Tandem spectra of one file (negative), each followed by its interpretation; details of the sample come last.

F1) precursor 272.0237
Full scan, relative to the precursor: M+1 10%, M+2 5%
80.964,100 = HO3S- (loss of C10H9NO3);112.936,5;114.055,13;129.102,3
144.045,7 = C9H6NO- (loss of CH4O5S);146.027,4;146.060,4 = C9H8NO- (loss of CH2O5S);190.050,14 = C10H8NO3- (loss of H2O3S)
192.033,13;272.022,23 = C10H10NO6S- (precursor)
Assignment: C10H10NO6S- fits the precursor and fragments; [M-H]- of C10H11NO6S. Structure not assigned. Observed at 167 s. Energy setting: 40.

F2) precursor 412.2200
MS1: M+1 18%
73.040,6 = C2H5N2O-;113.071,18 = C5H9N2O-;127.050,20 = C5H7N2O2-;169.098,8
180.113,30 = C9H14N3O-;198.124,18 = C9H16N3O2-;214.838,6;224.101,6 = C10H14N3O3- (loss of C8H16N2O3)
242.114,13 = C10H16N3O4- (loss of C8H14N2O2);412.220,100 = C18H30N5O6- (precursor)
Assignment: Ion C18H30N5O6-, likely [M-H]- of C18H31N5O6; structure open. Likely class: Polypeptides. (p = 0.99). Observed at 162 s. Energy setting: 40.

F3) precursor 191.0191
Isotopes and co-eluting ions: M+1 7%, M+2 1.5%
57.033,6 = C3H5O- (loss of C3H2O6);85.028,24 = C4H5O2- (loss of C2H2O5);87.008,42 = C3H3O3- (loss of C3H4O4);111.008,100 = C5H3O3- (loss of CH4O4)
129.018,7 = C5H5O4- (loss of CH2O3);173.008,3 = C6H5O6- (loss of H2O);191.019,21 = C6H7O7- (precursor)
Assignment: Putatively Citric acid (C6H8O7, [M-H]-): O=C(O)CC(O)(CC(=O)O)C(=O)O A positional isomer or stereoisomer could give the same spectrum. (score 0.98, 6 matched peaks). Observed at 165 s. Energy setting: 40.

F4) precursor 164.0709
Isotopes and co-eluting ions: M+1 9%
72.008,33 = C2H2NO2- (loss of C7H8);83.990,6;91.054,5 = C7H7- (*Cc1ccccc1);103.054,5 = C8H7- (loss of CH3NO2)
147.044,100 = C9H7O2- (loss of NH3);164.071,79 = C9H10NO2- (precursor)
Assignment: C9H11NO2, seen as [M-H]-; assigned to Phenylalanine, NC(Cc1ccccc1)C(=O)O. Likely class: Carboxylic acids and derivatives. (p = 0.97). Observed at 163 s. Energy setting: 40.
Structure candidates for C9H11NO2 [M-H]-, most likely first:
  Phenylalanine, NC(Cc1ccccc1)C(=O)O, p=0.97
  other, p=0.03

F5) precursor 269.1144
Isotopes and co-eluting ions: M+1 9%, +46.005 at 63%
70.028,8 = C3H4NO- (loss of C9H13NO4);82.028,6 = C4H4NO- (loss of C8H13NO4);112.039,4 = C5H6NO2- (loss of C7H11NO3);116.070,47 = C5H10NO2- (loss of C7H7NO3)
126.054,11 = C6H8NO2- (loss of C6H9NO3);154.050,4 = C7H8NO3- (loss of C5H9NO2);168.102,6 = C9H14NO2- (loss of C3H3NO3);197.128,26 = C10H17N2O2- (loss of C2O3)
225.124,3 = C11H17N2O3- (loss of CO2);269.114,100 = C12H17N2O5- (precursor)
Assignment: Ion C12H17N2O5-, likely [M-H]- of C12H18N2O5; structure open. (p = 0.76). Observed at 162 s. Energy setting: 40.

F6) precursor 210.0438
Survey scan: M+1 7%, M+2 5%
63.961,2;64.969,13 = HO2S- (loss of C6H11NO3);79.956,11;80.964,4 = HO3S- (loss of C6H11NO2)
95.975,87;109.015,3;130.086,87 = C6H12NO2- (loss of SO3);148.042,3
192.033,4 = C6H10NO4S- (loss of H2O);210.044,100 = C6H12NO5S- (precursor)
Assignment: Ion C6H12NO5S-, likely [M-H]- of C6H13NO5S; structure open. (p = 1.00). Observed at 168 s. Energy setting: 40.
Structure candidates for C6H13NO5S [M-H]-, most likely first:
  4-methyl-2-(sulfoamino)pentanoic acid, CC(C)CC(NS(=O)(=O)O)C(=O)O, p=0.30
  3-methyl-2-(sulfoamino)pentanoic acid, CCC(C)C(NS(=O)(=O)O)C(=O)O, p=0.21
  other, p=0.49

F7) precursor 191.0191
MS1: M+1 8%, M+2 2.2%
57.033,6 = C3H5O- (loss of C3H2O6);67.018,2;85.028,25 = C4H5O2- (loss of C2H2O5);87.008,41 = C3H3O3- (loss of C3H4O4)
111.008,100 = C5H3O3- (loss of CH4O4);129.018,6 = C5H5O4- (loss of CH2O3);173.008,2 = C6H5O6- (loss of H2O);191.019,22 = C6H7O7- (precursor)
Assignment: [M-H]-, C6H8O7, O=C(O)CC(O)(CC(=O)O)C(=O)O, Citric acid [level 2] No standard was run, so an isomer is possible. Compound class: Organic acids and derivatives / Carboxylic acids and derivatives. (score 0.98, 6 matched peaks). Observed at 162 s. Energy setting: 40.

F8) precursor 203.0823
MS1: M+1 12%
72.008,16 = C2H2NO2- (loss of C9H9N);74.024,34 = C2H4NO2- glycinate;79.956,5;116.049,84 = C8H6N- (*c1c[nH]c2ccccc12)
130.066,3 = C9H8N- (*Cc1c[nH]c2ccccc12);142.065,25 = C10H8N- (loss of CH3NO2);159.092,21 = C10H11N2- (loss of CO2);173.093,2
186.056,4 = C11H8NO2- (loss of NH3);203.081,100 = C11H11N2O2- (precursor)
Assignment: [M-H]-, C11H12N2O2, NC(Cc1c[nH]c2ccccc12)C(=O)O, Tryptophan [level 2]. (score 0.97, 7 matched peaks). Observed at 167 s. Energy setting: 40.

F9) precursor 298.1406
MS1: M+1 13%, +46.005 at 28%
74.024,8 = C2H4NO2-;82.029,8 = C4H4NO-;88.040,7 = C3H6NO2-;116.070,49 = C5H10NO2- (loss of C8H10N2O3)
127.050,11 = C5H7N2O2- (loss of C8H13NO3);143.117,11 = C7H15N2O- (loss of C6H5NO4);181.061,19 = C8H9N2O3- (loss of C5H11NO2);183.113,8 = C9H15N2O2- (loss of C4H5NO3)
254.150,15 = C12H20N3O3- (loss of CO2);298.140,100 = C13H20N3O5- (precursor)
Assignment: Composition C13H20N3O5-; not identified further. (p = 0.93). Observed at 165 s. Energy setting: 40.

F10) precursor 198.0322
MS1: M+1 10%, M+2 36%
72.008,49 = C2H2NO2- (loss of C7H7Cl);116.050,6 = C8H6N- (loss of CH3ClO2);118.065,5 = C8H8N- (loss of CHClO2);125.015,34 = C7H6Cl- (loss of C2H3NO2)
137.015,20 = C8H6Cl- (loss of CH3NO2);162.055,14 = C9H8NO2- (loss of HCl);167.992,4;181.005,100 = C9H6ClO2- (loss of NH3)
183.016,4;198.033,61 = C9H9ClNO2- (precursor)
Assignment: Composition C9H9ClNO2-; not identified further. Likely class: Carboxylic acids and derivatives. (p = 1.00). Observed at 162 s. Energy setting: 40.

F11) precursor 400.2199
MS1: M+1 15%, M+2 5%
70.029,12 = C3H4NO-;96.008,18 = C4H2NO2-;114.018,33 = C4H4NO3-;115.087,8 = C5H11N2O-
129.103,11 = C6H13N2O-;131.045,19 = C4H7N2O3-;154.097,12 = C7H12N3O-;267.182,60
285.194,19;400.219,100 = C17H30N5O6- (precursor)
Assignment: Composition C17H30N5O6-; not identified further. Likely class: Polypeptides. (p = 1.00). Observed at 165 s. Energy setting: 40.

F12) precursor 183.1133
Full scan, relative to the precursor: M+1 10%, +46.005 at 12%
82.029,18 = C4H4NO- (loss of C5H11NO);84.044,2 = C4H6NO- (loss of C5H9NO);100.076,1 = C5H10NO- (loss of C4H5NO);112.039,1
127.086,14 = C6H11N2O- (loss of C3H4O);139.992,1;154.073,2;155.083,2
155.116,2;183.113,100 = C9H15N2O2- (precursor)
Assignment: Composition C9H15N2O2-; not identified further. Possibly formed in the source. (p = 1.00). Observed at 165 s. Energy setting: 40.

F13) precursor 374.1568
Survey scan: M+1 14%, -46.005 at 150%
109.016,26;128.034,30 = C5H6NO3-;130.086,21 = C6H12NO2-;145.061,40 = C5H9N2O3-
197.129,41 = C10H17N2O2- (loss of C5H7NO6);210.077,26 = C10H12NO4- (loss of C5H12N2O4);241.119,100 = C11H17N2O4- (loss of C4H7NO4);338.132,18 = C15H20N3O6- (loss of 2 H2O)
356.145,71 = C15H22N3O7- (loss of H2O);374.158,38
Assignment: Composition C15H24N3O8-; not identified further. Likely class: Polypeptides. (p = 1.00). Observed at 166 s. Energy setting: 40.

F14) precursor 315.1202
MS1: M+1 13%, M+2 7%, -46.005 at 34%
87.008,14 = C3H3O3-;102.055,28 = C4H8NO2-;128.034,64 = C5H6NO3- (loss of C8H13NO4);140.057,10
142.086,19 = C7H12NO2- (loss of C6H7NO5);146.045,22 = C5H8NO4- (loss of C8H11NO3);168.065,51 = C8H10NO3- (loss of C5H9NO4);186.076,12 = C8H12NO4- (loss of C5H7NO3)
271.128,14 = C12H19N2O5- (loss of CO2);315.119,100 = C13H19N2O7- (precursor)
Assignment: Composition C13H19N2O7-; not identified further. Likely class: Carboxylic acids and derivatives. (p = 1.00). Observed at 166 s. Energy setting: 40.

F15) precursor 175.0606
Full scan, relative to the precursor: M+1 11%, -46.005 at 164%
59.013,10 = C2H3O2- (loss of C5H8O3);73.028,7 = C3H5O2- (loss of C4H6O3);85.065,52 = C5H9O- (loss of C2H2O4);87.008,22 = C3H3O3- (loss of C4H8O2)
101.023,100 = C4H5O3- (loss of C3H6O2);113.060,27 = C6H9O2- (loss of CH2O3);131.069,3;146.960,3
157.050,3;175.060,74 = C7H11O5- (precursor)
Assignment: Composition C7H11O5-; not identified further. (p = 1.00). Observed at 163 s. Energy setting: 40.

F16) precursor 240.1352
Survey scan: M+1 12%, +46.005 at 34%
58.029,7 = C2H4NO- (loss of C9H14N2O2);112.026,6;124.025,10;129.101,7 = C6H13N2O- (loss of C5H5NO2)
153.103,8 = C8H13N2O- (loss of C3H5NO2);169.097,61 = C8H13N2O2- (loss of C3H5NO);181.097,38 = C9H13N2O2- (loss of C2H5NO);197.128,6 = C10H17N2O2- (loss of HNCO)
222.124,28 = C11H16N3O2- (loss of H2O);240.134,100 = C11H18N3O3- (precursor)
Assignment: Composition C11H18N3O3-; not identified further. Likely class: Carboxylic acids and derivatives. (p = 0.91). Observed at 166 s. Energy setting: 40.

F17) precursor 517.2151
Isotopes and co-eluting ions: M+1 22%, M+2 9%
82.029,6 = C4H4NO-;102.055,11 = C4H8NO2-;127.050,9 = C5H7N2O2-;128.034,100 = C5H6NO3-
146.045,16 = C5H8NO4-;214.014,8;241.118,5 = C11H17N2O4-;388.172,8
499.201,11 = C21H31N4O10- (loss of H2O);517.216,46 = C21H33N4O11- (precursor)
Assignment: Ion C21H33N4O11-, likely [M-H]- of C21H34N4O11; structure open. (p = 0.97). Observed at 166 s. Energy setting: 40.

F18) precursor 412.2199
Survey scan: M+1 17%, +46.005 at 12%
73.040,5 = C2H5N2O-;113.071,14 = C5H9N2O-;127.050,17 = C5H7N2O2-;169.098,7 = C8H13N2O2-
180.113,26 = C9H14N3O-;198.123,11 = C9H16N3O2-;214.265,6;224.106,6 = C15H14NO- (loss of C3H16N4O5)
242.114,10;412.220,100 = C18H30N5O6- (precursor)
Assignment: Ion C18H30N5O6-, likely [M-H]- of C18H31N5O6; structure open. Likely class: Polypeptides. (p = 0.98). Observed at 166 s. Energy setting: 40.

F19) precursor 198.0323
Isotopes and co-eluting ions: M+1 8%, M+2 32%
72.008,47 = C2H2NO2- (loss of C7H7Cl);80.964,5;110.061,4 = C6H8NO- (loss of C3HClO);116.049,8 = C8H6N- (loss of CH3ClO2)
118.064,8 = C8H8N- (loss of CHClO2);125.015,38 = C7H6Cl- (loss of C2H3NO2);137.015,19 = C8H6Cl- (loss of CH3NO2);162.056,16 = C9H8NO2- (loss of HCl)
181.005,100 = C9H6ClO2- (loss of NH3);198.032,63 = C9H9ClNO2- (precursor)
Assignment: Composition C9H9ClNO2-; not identified further. Likely class: Carboxylic acids and derivatives. (p = 1.00). Observed at 166 s. Energy setting: 40.

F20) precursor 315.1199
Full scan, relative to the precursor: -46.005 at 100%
87.008,11 = C3H3O3-;102.055,35 = C4H8NO2-;128.034,69 = C5H6NO3- (loss of C8H13NO4);141.066,10 = C6H9N2O2- (loss of C7H10O5)
142.087,16 = C7H12NO2- (loss of C6H7NO5);146.044,22 = C5H8NO4- (loss of C8H11NO3);168.066,49 = C8H10NO3- (loss of C5H9NO4);186.077,11 = C8H12NO4- (loss of C5H7NO3)
271.132,19;315.117,100 = C13H19N2O7- (precursor)
Assignment: Composition C13H19N2O7-; not identified further. Likely class: Carboxylic acids and derivatives. (p = 1.00). Observed at 163 s. Energy setting: 40.

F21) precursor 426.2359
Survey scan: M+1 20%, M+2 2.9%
87.055,6 = C3H7N2O-;113.071,18 = C5H9N2O-;127.050,19 = C5H7N2O2-;145.061,6 = C5H9N2O3-
180.113,33 = C9H14N3O-;183.113,7 = C9H15N2O2-;198.124,19 = C9H16N3O2-;224.103,8 = C10H14N3O3-
242.115,12;426.235,100 = C19H32N5O6- (precursor)
Assignment: Composition C19H32N5O6-; not identified further. (p = 1.00). Observed at 164 s. Energy setting: 40.

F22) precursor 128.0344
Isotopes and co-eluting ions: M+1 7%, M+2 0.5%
82.029,2 = C4H4NO- (loss of CH2O2);84.045,1 = C4H6NO- (loss of CO2);128.034,100 = C5H6NO3- (precursor)
Assignment: Composition C5H6NO3-; not identified further. Possibly formed in the source. (p = 1.00). Observed at 168 s. Energy setting: 40.

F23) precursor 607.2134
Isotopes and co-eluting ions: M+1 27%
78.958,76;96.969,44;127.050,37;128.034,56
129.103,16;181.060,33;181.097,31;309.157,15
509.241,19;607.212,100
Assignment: Not annotated. Observed at 166 s. Energy setting: 40.

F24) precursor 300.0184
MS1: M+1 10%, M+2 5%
80.964,100 = HO3S-;128.050,2;130.065,16 = C9H8N- (loss of C2H2O7S);144.044,6 = C9H6NO- (loss of C2H4O6S)
146.060,5 = C9H8NO- (loss of C2H2O6S);174.055,34 = C10H8NO2- (loss of CH2O5S);190.050,18 = C10H8NO3- (loss of CH2O4S);218.045,8 = C11H8NO4- (loss of H2O3S)
300.018,28 = C11H10NO7S- (precursor)
Assignment: Ion C11H10NO7S-, likely [M-H]- of C11H11NO7S; structure open. (p = 0.92). Observed at 165 s. Energy setting: 40.

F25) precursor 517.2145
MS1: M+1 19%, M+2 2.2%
102.055,11 = C4H8NO2-;127.050,8 = C5H7N2O2-;128.034,100 = C5H6NO3-;146.045,17 = C5H8NO4-
213.084,5;214.250,6;241.119,6;388.173,10
499.203,15 = C21H31N4O10- (loss of H2O);517.215,55 = C21H33N4O11- (precursor)
Assignment: Ion C21H33N4O11-, likely [M-H]- of C21H34N4O11; structure open. (p = 0.96). Observed at 163 s. Energy setting: 40.

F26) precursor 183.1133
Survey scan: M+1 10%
82.029,17 = C4H4NO- (loss of C5H11NO);84.044,2 = C4H6NO- (loss of C5H9NO);100.076,1 = C5H10NO- (loss of C4H5NO);112.039,1
127.086,14 = C6H11N2O- (loss of C3H4O);140.107,1 = C8H14NO- (loss of HNCO);154.073,2;155.082,2 = C7H11N2O2- (loss of C2H4)
155.118,2 = C8H15N2O- (loss of CO);183.113,100 = C9H15N2O2- (precursor)
Assignment: Composition C9H15N2O2-; not identified further. Likely class: Carboxylic acids and derivatives. Possibly formed in the source. (p = 1.00). Observed at 162 s. Energy setting: 40.

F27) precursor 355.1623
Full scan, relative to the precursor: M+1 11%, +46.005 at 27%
70.029,8 = C3H4NO-;96.008,9 = C4H2NO2-;114.019,16 = C4H4NO3-;114.055,8 = C5H8NO2-
116.071,10 = C5H10NO2-;127.050,21 = C5H7N2O2-;131.046,14 = C4H7N2O3-;222.125,46
240.135,27;355.161,100 = C15H23N4O6- (precursor)
Assignment: Composition C15H23N4O6-; not identified further. Possibly formed in the source. (p = 0.99). Observed at 162 s. Energy setting: 40.

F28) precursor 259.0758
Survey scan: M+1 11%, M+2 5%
82.029,13 = C4H4NO- (loss of C6H11NO3S);112.039,3 = C5H6NO2- (loss of C5H9NO2S);127.050,3 = C5H7N2O2- (loss of C5H8O2S);130.086,3 = C6H12NO2- (loss of C4H3NO2S)
153.066,3 = C7H9N2O2- (loss of C3H6O2S);167.082,37 = C8H11N2O2- (loss of C2H4O2S);211.071,9 = C9H11N2O4- (loss of CH4S);215.085,18 = C9H15N2O2S- (loss of CO2)
229.080,2;259.075,100 = C10H15N2O4S- (precursor)
Assignment: Composition C10H15N2O4S-; not identified further. Likely class: Carboxylic acids and derivatives. (p = 1.00). Observed at 164 s. Energy setting: 40.

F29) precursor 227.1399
70.029,3;82.029,27 = C4H4NO- (loss of C7H15NO2);84.044,3;112.039,10 = C5H6NO2- (loss of C6H13NO)
112.075,3;116.071,8 = C5H10NO2- (loss of C6H9NO);127.086,22 = C6H11N2O- (loss of C5H8O2);155.081,4
155.118,3;183.113,100 = C9H15N2O2- (loss of C2H4O)
Assignment: Composition C11H19N2O3-; not identified further. (p = 0.99). Observed at 163 s. Energy setting: 40.

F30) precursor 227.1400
70.029,3;82.029,28 = C4H4NO- (loss of C7H15NO2);84.044,4;112.039,11 = C5H6NO2- (loss of C6H13NO)
112.076,3;116.071,8 = C5H10NO2- (loss of C6H9NO);127.087,22 = C6H11N2O- (loss of C5H8O2);155.082,4 = C7H11N2O2- (loss of C4H8O)
155.118,3;183.113,100 = C9H15N2O2- (loss of C2H4O)
Assignment: Composition C11H19N2O3-; not identified further. (p = 0.99). Observed at 167 s. Energy setting: 40.

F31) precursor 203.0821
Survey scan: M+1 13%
72.008,17 = C2H2NO2- (loss of C9H9N);74.024,35 = C2H4NO2- glycinate;79.956,3;116.049,87 = C8H6N- (*c1c[nH]c2ccccc12)
130.065,2 = C9H8N- (*Cc1c[nH]c2ccccc12);142.065,24 = C10H8N- (loss of CH3NO2);159.092,22 = C10H11N2- (loss of CO2);186.054,3 = C11H8NO2- (loss of NH3)
203.082,100 = C11H11N2O2- (precursor)
Assignment: [M-H]- of Tryptophan (C11H12N2O2); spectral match. c1(CC(N)C(=O)O)c[nH]c2ccccc12. (Organoheterocyclic compounds > Indoles and derivatives). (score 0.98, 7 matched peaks). Observed at 163 s. Energy setting: 40.

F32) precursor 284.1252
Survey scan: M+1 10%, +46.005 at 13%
74.024,100 = C2H4NO2-;82.028,25 = C4H4NO-;129.101,17 = C6H13N2O- (loss of C6H5NO4);139.086,23 = C7H11N2O- (loss of C5H7NO4)
141.066,38 = C6H9N2O2- (loss of C6H9NO3);154.014,16 = C6H4NO4- (loss of C6H14N2O);165.102,15 = C9H13N2O- (loss of C3H5NO4);166.086,15 = C9H12NO2- (loss of C3H6N2O3)
209.091,50 = C10H13N2O3- (loss of C2H5NO2);240.135,29 = C11H18N3O3- (loss of CO2)
Assignment: Ion C12H18N3O5-, likely [M-H]- of C12H19N3O5; structure open. (p = 0.97). Observed at 164 s. Energy setting: 40.
Structure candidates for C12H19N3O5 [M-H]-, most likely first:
  CC(C)C(NC(=O)C1CCC(=O)N1)C(=O)NCC(=O)O (in silico), p=0.20
  other, p=0.80

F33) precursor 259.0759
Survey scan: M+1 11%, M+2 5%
82.029,15 = C4H4NO- (loss of C6H11NO3S);112.040,3 = C5H6NO2- (loss of C5H9NO2S);127.050,2 = C5H7N2O2- (loss of C5H8O2S);130.086,6 = C6H12NO2- (loss of C4H3NO2S)
153.066,2 = C7H9N2O2- (loss of C3H6O2S);167.082,46 = C8H11N2O2- (loss of C2H4O2S);211.072,10 = C9H11N2O4- (loss of CH4S);214.980,3
215.085,19 = C9H15N2O2S- (loss of CO2);259.075,100 = C10H15N2O4S- (precursor)
Assignment: Composition C10H15N2O4S-; not identified further. Likely class: Carboxylic acids and derivatives. (p = 1.00). Observed at 168 s. Energy setting: 40.

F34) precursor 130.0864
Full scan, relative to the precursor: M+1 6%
84.080,1 = C5H10N- (loss of CH2O2);86.061,1 = C4H8NO- (loss of C2H4O);88.039,5 = C3H6NO2- (loss of C3H6);130.086,100 = C6H12NO2- (precursor)
Assignment: Composition C6H12NO2-; not identified further. Likely class: Carboxylic acids and derivatives. (p = 1.00). Observed at 162 s. Energy setting: 40.

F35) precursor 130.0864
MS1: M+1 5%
86.059,1 = C4H8NO- (loss of C2H4O);88.039,4 = C3H6NO2- (loss of C3H6);130.086,100 = C6H12NO2- (precursor)
Assignment: Composition C6H12NO2-; not identified further. Likely class: Carboxylic acids and derivatives. (p = 1.00). Observed at 165 s. Energy setting: 40.

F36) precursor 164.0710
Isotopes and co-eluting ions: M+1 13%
72.008,30 = C2H2NO2- (loss of C7H8);83.990,5;91.054,4 = C7H7- (*Cc1ccccc1);92.049,3
103.054,5 = C8H7- (loss of CH3NO2);137.024,3;147.044,100 = C9H7O2- (loss of NH3);164.071,80 = C9H10NO2- (precursor)
Assignment: C9H11NO2, seen as [M-H]-; assigned to Phenylalanine, NC(Cc1ccccc1)C(=O)O. (p = 0.97). Observed at 166 s. Energy setting: 40.
Structure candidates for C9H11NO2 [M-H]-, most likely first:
  Phenylalanine, NC(Cc1ccccc1)C(=O)O, p=0.97
  other, p=0.03

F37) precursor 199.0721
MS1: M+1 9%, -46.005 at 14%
78.958,4;79.956,5;82.029,19 = C4H4NO- (loss of C4H7NO3);88.039,15 = C3H6NO2- (loss of C5H5NO2)
96.968,7;99.055,18 = C4H7N2O- (loss of C4H4O3);127.051,16 = C5H7N2O2- (loss of C3H4O2);155.082,68 = C7H11N2O2- (loss of CO2)
182.008,6;199.072,100 = C8H11N2O4- (precursor)
Assignment: Composition C8H11N2O4-; not identified further. (p = 1.00). Observed at 165 s. Energy setting: 40.

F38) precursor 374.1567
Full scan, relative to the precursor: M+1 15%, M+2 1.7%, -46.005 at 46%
109.016,13;128.034,26 = C5H6NO3-;130.086,20 = C6H12NO2-;141.102,11 = C7H13N2O-
145.061,15 = C5H9N2O3-;197.129,47 = C10H17N2O2- (loss of C5H7NO6);241.119,100 = C11H17N2O4- (loss of C4H7NO4);338.135,15 = C15H20N3O6- (loss of 2 H2O)
356.146,53 = C15H22N3O7- (loss of H2O);374.161,16
Assignment: Composition C15H24N3O8-; not identified further. Likely class: Polypeptides. (p = 1.00). Observed at 162 s. Energy setting: 40.
